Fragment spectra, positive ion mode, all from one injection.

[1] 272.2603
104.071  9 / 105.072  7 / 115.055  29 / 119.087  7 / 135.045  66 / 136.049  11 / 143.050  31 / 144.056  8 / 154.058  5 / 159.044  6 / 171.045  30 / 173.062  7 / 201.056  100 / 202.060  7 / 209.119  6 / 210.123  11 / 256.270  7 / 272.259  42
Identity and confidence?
No annotation. tR 282 s.

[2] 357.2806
81.069  33 C6H9+ / 95.085  39 C7H11+ / 105.070  37 C8H9+ / 109.102  31 C8H13+ / 119.086  53 C9H11+ / 131.089  39 / 133.103  47 C10H13+ / 135.117  56 C10H15+ / 143.086  32 C11H11+ / 145.102  35 C11H13+ / 147.119  100 C11H15+ / 149.134  37 C11H17+ / 159.117  51 C12H15+ / 161.134  61 C12H17+ / 187.148  37 C14H19+ / 213.164  47 C16H21+ / 247.173  34 C16H23O2+ / 355.265  45
What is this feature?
Ion formula C24H37O2+; adduct and structure open. tR 283 s.

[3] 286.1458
115.055  25 C9H7+ / 135.045  35 C8H7O2+ / 143.051  27 C10H7O+ / 151.101  4 / 159.045  7 C10H7O2+ / 171.046  24 C11H7O2+ / 173.061  10 C11H9O2+ / 201.057  100 C12H9O3+ / 202.060  12 / 286.146  13 C17H20NO3+ (precursor)
What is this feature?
Piperine, C17H19NO3, [M+H]+, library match (level 2). SMILES O=C(C=CC=Cc1ccc2c(c1)OCO2)N1CCCCC1. Belongs to Alkaloids and derivatives. tR 284 s.

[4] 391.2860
133.103  12 C10H13+ / 145.103  57 C11H13+ / 147.118  18 C11H15+ / 149.134  22 C11H17+ / 159.118  14 C12H15+ / 161.134  12 C12H17+ / 199.150  23 C15H19+ / 201.165  18 C15H21+ / 213.166  18 C16H21+ / 215.181  22 C16H23+ / 227.181  12 C17H23+ / 245.156  10 C16H21O2+ / 309.260  100 C23H33+ / 310.263  26 / 319.244  10 C24H31+ / 337.254  25 C24H33O+ / 355.265  55 C24H35O2+ / 356.269  17
What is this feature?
12-Ketolithocholic acid, C24H38O4, [M+H]+, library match (level 2). SMILES CC(CCC(=O)O)C1CCC2C3CCC4CC(O)CCC4(C)C3CC(=O)C12C. Belongs to Lipids and lipid-like molecules / Steroids and steroid derivatives. tR 289 s.

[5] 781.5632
309.260  45 C23H33+ / 310.263  11 / 337.254  18 C24H33O+ / 338.258  5 / 355.265  79 C24H35O2+ / 356.268  22 / 373.275  100 C24H37O3+ / 374.279  28 / 391.286  45 C24H39O4+ / 392.289  13
Which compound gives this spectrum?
Ion formula C48H77O8+; adduct and structure open. Likely class: Steroids and steroid derivatives. tR 289 s.

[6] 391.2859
107.086  10 C8H11+ / 133.102  12 C10H13+ / 145.102  60 C11H13+ / 147.118  18 C11H15+ / 149.134  25 C11H17+ / 159.118  16 C12H15+ / 161.134  13 C12H17+ / 199.150  26 C15H19+ / 201.166  20 C15H21+ / 213.166  18 C16H21+ / 215.181  23 C16H23+ / 227.181  13 C17H23+ / 309.259  100 C23H33+ / 310.263  26 / 319.244  10 C24H31+ / 337.254  25 C24H33O+ / 355.265  55 C24H35O2+ / 356.268  15
What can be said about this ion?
12-Ketolithocholic acid, C24H38O4, [M+H]+, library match (level 2). SMILES CC(CCC(=O)O)C1CCC2C3CCC4CC(O)CCC4(C)C3CC(=O)C12C. Class: Lipids and lipid-like molecules > Steroids and steroid derivatives. tR 290 s.

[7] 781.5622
309.259  45 C23H33+ / 310.263  11 / 337.254  18 C24H33O+ / 338.258  5 / 355.265  82 C24H35O2+ / 356.268  21 / 373.275  100 C24H37O3+ / 374.279  28 / 391.286  44 C24H39O4+ / 392.290  12
Best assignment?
Ion formula C48H77O8+; adduct and structure open. Likely class: Steroids and steroid derivatives. tR 291 s.

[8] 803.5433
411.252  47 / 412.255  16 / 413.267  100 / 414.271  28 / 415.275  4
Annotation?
Ion formula C48H76NaO8+; adduct and structure open. Likely class: Steroids and steroid derivatives. tR 293 s.

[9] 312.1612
103.055  8 C8H7+ / 112.076  8 C6H10NO+ / 131.050  23 C9H7O+ / 138.092  7 C8H12NO+ / 141.071  76 C11H9+ / 142.075  8 / 159.045  4 C10H7O2+ / 161.061  7 C10H9O2+ / 169.066  100 C12H9O+ / 170.070  13 / 197.061  25 C13H9O2+ / 198.065  4 / 199.077  21 C13H11O2+ / 227.072  46 C14H11O3+ / 228.075  6
Identity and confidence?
Ion formula C19H22NO3+; adduct and structure open. Likely class: Benzodioxoles. tR 306 s.

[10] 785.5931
339.270  7 C24H35O+ / 355.265  13 C24H35O2+ / 357.280  100 C24H37O2+ / 358.284  27 / 373.275  12 C24H37O3+
Which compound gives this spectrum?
Ion formula C48H81O8+; adduct and structure open. Likely class: Steroids and steroid derivatives. tR 307 s.
Ranked candidates for C24H40O4 [2M+H]+: Deoxycholic acid, CC(CCC(=O)O)C1CCC2C3CCC4CC(O)CCC4(C)C3CC(O)C12C 0.30; ChenoDeoxyCholic acid, CC(CCC(=O)O)C1CCC2C3C(O)CC4CC(O)CCC4(C)C3CCC12C 0.13; Hyodeoxycholic acid, CC(CCC(=O)O)C1CCC2C3CC(O)C4CC(O)CCC4(C)C3CCC12C 0.05; CC(CCC(=O)O)C1CCC2C3CCC4CC(O)CCC4(C)C3C(O)CC12C 0.04; 1beta,3alpha-Dihydroxy-5beta-cholan-24-oic Acid, CC(CCC(=O)O)C1CCC2C3CCC4CC(O)CC(O)C4(C)C3CCC12C 0.03; something else 0.45

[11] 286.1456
95.086  4 / 115.055  27 C9H7+ / 135.045  40 C8H7O2+ / 143.051  27 C10H7O+ / 144.052  4 / 151.100  6 / 159.046  9 C10H7O2+ / 171.045  25 C11H7O2+ / 172.048  5 / 173.061  12 C11H9O2+ / 201.056  100 C12H9O3+ / 202.059  14 / 286.146  15 C17H20NO3+ (precursor)
Which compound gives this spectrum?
Piperine, C17H19NO3, [M+H]+, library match (level 2). SMILES O=C(C=CC=Cc1ccc2c(c1)OCO2)N1CCCCC1. Belongs to Alkaloids and derivatives. tR 315 s.

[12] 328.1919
103.055  28 C8H7+ / 131.050  100 C9H7O+ / 132.054  8 / 135.045  4 C8H7O2+ / 152.108  4 C9H14NO+ / 161.061  25 C10H9O2+ / 167.132  7
What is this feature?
Ion formula C20H26NO3+; adduct and structure open. Likely class: Benzodioxoles. tR 318 s.

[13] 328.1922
103.055  30 C8H7+ / 131.050  100 C9H7O+ / 132.053  8 / 152.108  5 C9H14NO+ / 161.061  21 C10H9O2+ / 167.132  6
What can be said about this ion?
Ion formula C20H26NO3+; adduct and structure open. Likely class: Benzodioxoles. tR 320 s.

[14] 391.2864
107.086  18 C8H11+ / 133.102  17 C10H13+ / 145.102  70 C11H13+ / 146.105  14 / 147.117  50 C11H15+ / 149.132  21 C11H17+ / 159.118  19 C12H15+ / 187.150  14 C14H19+ / 199.149  26 C15H19+ / 201.166  26 C15H21+ / 213.166  18 C16H21+ / 215.181  21 C16H23+ / 309.261  100 C23H33+ / 310.261  25 / 325.256  22 / 337.259  20 / 355.266  53 C24H35O2+ / 356.266  20
What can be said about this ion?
C24H38O4, [M+H]+: 12-Ketolithocholic acid or an isomer (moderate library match). CC(CCC(=O)O)C1CCC2C3CCC4CC(O)CCC4(C)C3CC(=O)C12C. Class: Steroids and steroid derivatives. tR 322 s.

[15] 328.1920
98.060  12 C5H8NO+ / 103.055  21 C8H7+ / 131.050  92 C9H7O+ / 132.054  8 / 135.045  100 C8H7O2+ / 152.109  4 C9H14NO+ / 161.060  22 C10H9O2+ / 165.116  7
Which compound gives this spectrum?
Ion formula C20H26NO3+; adduct and structure open. Likely class: Benzodioxoles. tR 330 s.

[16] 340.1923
84.081  9 C5H10N+ / 93.070  6 C7H9+ / 95.086  5 C7H11+ / 103.054  22 C8H7+ / 105.070  6 C8H9+ / 112.076  67 C6H10NO+ / 119.085  7 C9H11+ / 131.050  100 C9H7O+ / 132.053  7 / 133.102  6 C10H13+ / 135.045  5 C8H7O2+ / 138.092  17 C8H12NO+ / 161.061  31 C10H9O2+ / 161.134  7 C12H17+ / 164.108  27 C10H14NO+ / 178.125  8 C11H16NO+ / 179.132  47 / 340.193  20 C21H26NO3+ (precursor)
Which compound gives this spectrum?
Ion formula C21H26NO3+; adduct and structure open. Likely class: Benzodioxoles. tR 331 s.

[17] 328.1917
98.060  11 C5H8NO+ / 103.055  22 C8H7+ / 104.057  4 / 131.050  100 C9H7O+ / 132.054  10 / 135.045  93 C8H7O2+ / 136.051  5 / 150.092  6 C9H12NO+ / 152.107  6 C9H14NO+ / 161.061  26 C10H9O2+ / 165.117  8 / 167.133  8
What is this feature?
Ion formula C20H26NO3+; adduct and structure open. Likely class: Benzodioxoles. tR 331 s.

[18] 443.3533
109.102  20 C8H13+ / 121.102  18 C9H13+ / 133.102  30 C10H13+ / 147.118  27 C11H15+ / 149.099  19 / 149.134  23 C11H17+ / 159.118  24 C12H15+ / 161.134  23 C12H17+ / 165.092  22 / 175.150  28 C13H19+ / 177.165  25 C13H21+ / 187.151  20 C14H19+ / 189.165  32 C14H21+ / 203.180  26 C15H23+ / 231.176  18 C16H23O+ / 249.187  18 C16H25O2+ / 425.342  24 C29H45O2+ / 443.352  100 C29H47O3+ (precursor)
What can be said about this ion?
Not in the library, but it fragments like Soyaspongenol C (CC1(C)C=CC2(C)CCC3(C)C(=CCC4C5(C)CCC(O)C(C)(CO)C5CCC43C)C2C1) offset by +1.9793 = +O -CH2. 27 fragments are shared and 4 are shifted. So [M+H]+ of C29H46O3. The formula is firmer than the structure. tR 333 s.

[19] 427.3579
95.086  55 C7H11+ / 107.086  56 C8H11+ / 109.102  69 C8H13+ / 119.085  50 C9H11+ / 121.102  73 C9H13+ / 133.102  91 C10H13+ / 135.118  66 C10H15+ / 145.102  59 C11H13+ / 147.118  79 C11H15+ / 149.134  49 C11H17+ / 159.117  87 C12H15+ / 161.134  83 C12H17+ / 173.134  58 C13H17+ / 175.150  99 C13H19+ / 189.165  100 C14H21+ / 201.165  92 C15H21+ / 205.161  64 / 322.313  50
Best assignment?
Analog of 3-Hydroxy-11-ursen-28,13-olide (CC1CCC23CCC4(C)C5(C)CCC6C(C)(C)C(O)CCC6(C)C5C=CC4(OC2=O)C3C1C); mass difference -27.9949, -CO. (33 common, 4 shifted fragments) So [M+H]+ of C29H46O2. The formula is firmer than the structure. tR 333 s.

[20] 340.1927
84.081  6 C5H10N+ / 86.097  9 C5H12N+ / 95.085  6 C7H11+ / 103.055  18 C8H7+ / 112.077  57 C6H10NO+ / 119.086  9 C9H11+ / 121.102  6 C9H13+ / 131.050  100 C9H7O+ / 132.054  10 / 135.045  83 C8H7O2+ / 135.118  7 C10H15+ / 138.093  15 C8H12NO+ / 161.061  49 C10H9O2+ / 164.108  18 C10H14NO+ / 178.124  7 C11H16NO+ / 179.132  32 / 229.123  14 C15H17O2+ / 340.191  21 C21H26NO3+ (precursor)
What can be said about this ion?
Ion formula C21H26NO3+; adduct and structure open. Likely class: Benzodioxoles. tR 335 s.

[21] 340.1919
93.072  11 C7H9+ / 103.055  27 C8H7+ / 109.102  13 C8H13+ / 112.077  63 C6H10NO+ / 121.102  21 C9H13+ / 131.050  100 C9H7O+ / 133.101  12 C10H13+ / 135.045  37 C8H7O2+ / 135.117  16 C10H15+ / 138.093  13 C8H12NO+ / 159.119  13 C12H15+ / 161.061  28 C10H9O2+ / 161.134  15 C12H17+ / 164.108  26 C10H14NO+ / 179.133  43 / 213.165  12 C16H21+ / 323.277  19 / 340.191  33 C21H26NO3+ (precursor)
What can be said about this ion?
Ion formula C21H26NO3+; adduct and structure open. Likely class: Benzodioxoles. tR 341 s.

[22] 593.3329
180.104  34 C10H14NO2+ / 181.106  4 / 301.156  100 / 302.159  22
What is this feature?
Ion formula C33H45N4O6+; adduct and structure open. Likely class: Tetrapyrroles and derivatives. tR 342 s.

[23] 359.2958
81.071  48 C6H9+ / 93.070  45 C7H9+ / 95.086  53 C7H11+ / 105.070  28 C8H9+ / 107.086  53 C8H11+ / 109.102  63 C8H13+ / 121.102  83 C9H13+ / 123.117  23 C9H15+ / 133.102  40 C10H13+ / 135.118  100 C10H15+ / 147.118  37 C11H15+ / 149.134  77 C11H17+ / 163.150  28 C12H19+ / 173.133  23 C13H17+ / 195.140  33 C12H19O2+ / 215.181  24 / 357.276  29 / 359.295  29 C24H39O2+ (precursor)
What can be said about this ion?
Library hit: Lithocholic acid; C24H40O3; [M+H-H2O]+; CC(CCC(=O)O)C1CCC2C3CCC4CC(O)CCC4(C)C3CCC12C. No standard was run, so an isomer is possible. Belongs to Lipids and lipid-like molecules > Steroids and steroid derivatives. tR 343 s.

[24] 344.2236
86.096  7 C5H12N+ / 112.076  11 C6H10NO+ / 135.045  100 C8H7O2+ / 136.048  8 / 222.187  7 C14H24NO+ / 344.223  24 C21H30NO3+ (precursor)
What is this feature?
Piperolein B, C21H29NO3, [M+H]+, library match (level 2). SMILES O=C(CCCCCCC=Cc1ccc2c(c1)OCO2)N1CCCCC1. Class: Benzodioxoles. tR 344 s.

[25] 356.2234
95.086  4 C7H11+ / 103.054  5 C8H7+ / 107.085  4 C8H11+ / 121.102  6 C9H13+ / 131.050  23 C9H7O+ / 135.045  100 C8H7O2+ / 135.118  10 C10H15+ / 136.049  9 / 149.133  5 C11H17+ / 161.061  8 C10H9O2+ / 187.077  4 C12H11O2+
Identity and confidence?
Ion formula C22H30NO3+; adduct and structure open. Likely class: Benzodioxoles. tR 347 s.

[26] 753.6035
135.118  7 C10H15+ / 149.134  11 C11H17+ / 163.150  9 C12H19+ / 177.165  7 C13H21+ / 181.124  4 C11H17O2+ / 191.181  4 C14H23+ / 195.140  11 C12H19O2+ / 209.155  7 C13H21O2+ / 223.171  4 C14H23O2+ / 245.228  4 C18H29+ / 249.187  9 C16H25O2+ / 263.202  8 C17H27O2+ / 323.275  11 C24H35+ / 341.286  16 C24H37O+ / 359.296  100 C24H39O2+ / 360.299  29
Which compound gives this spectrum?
Ion formula C48H81O6+; adduct and structure open. Likely class: Steroids and steroid derivatives. tR 348 s.

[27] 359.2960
81.070  31 C6H9+ / 93.071  26 C7H9+ / 95.086  51 C7H11+ / 107.086  54 C8H11+ / 109.102  52 C8H13+ / 121.102  60 C9H13+ / 123.118  22 C9H15+ / 133.102  28 C10H13+ / 135.118  100 C10H15+ / 147.118  27 C11H15+ / 149.133  79 C11H17+ / 161.134  19 C12H17+ / 163.150  45 C12H19+ / 175.150  20 C13H19+ / 177.129  21 C12H17O+ / 177.165  25 C13H21+ / 195.140  22 C12H19O2+ / 359.294  35 C24H39O2+ (precursor)
Identity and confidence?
Ion formula C24H39O2+; adduct and structure open. Likely class: Steroids and steroid derivatives. tR 349 s.

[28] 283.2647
79.054  27 C6H7+ / 81.070  37 C6H9+ / 83.086  65 C6H11+ / 93.070  47 C7H9+ / 95.086  57 C7H11+ / 97.066  37 C6H9O+ / 97.102  43 C7H13+ / 107.086  71 C8H11+ / 109.101  34 C8H13+ / 111.082  23 C7H11O+ / 121.103  53 C9H13+ / 123.118  24 C9H15+ / 135.118  100 C10H15+ / 139.112  33 C9H15O+ / 149.133  54 C11H17+ / 153.130  30 C10H17O+ / 163.149  42 / 247.244  25 C18H31+
Which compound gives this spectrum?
Ion formula C18H35O2+; adduct and structure open. Likely class: Fatty Acyls. tR 357 s.

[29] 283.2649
69.070  52 C5H9+ / 79.054  35 C6H7+ / 81.070  62 C6H9+ / 83.086  76 C6H11+ / 93.070  73 C7H9+ / 95.086  77 C7H11+ / 97.065  59 C6H9O+ / 97.101  65 C7H13+ / 107.086  89 C8H11+ / 109.102  46 C8H13+ / 111.081  32 C7H11O+ / 121.102  89 C9H13+ / 125.097  28 C8H13O+ / 135.118  100 C10H15+ / 139.113  39 C9H15O+ / 149.134  67 C11H17+ / 153.129  23 C10H17O+ / 163.149  38
Annotation?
Ion formula C18H35O2+; adduct and structure open. Likely class: Fatty Acyls. tR 358 s.

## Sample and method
Species: Homo sapiens
MS platform: maXis
Method: positive polarity, maXis Q-TOF
Material: homogenized human fecal material
Data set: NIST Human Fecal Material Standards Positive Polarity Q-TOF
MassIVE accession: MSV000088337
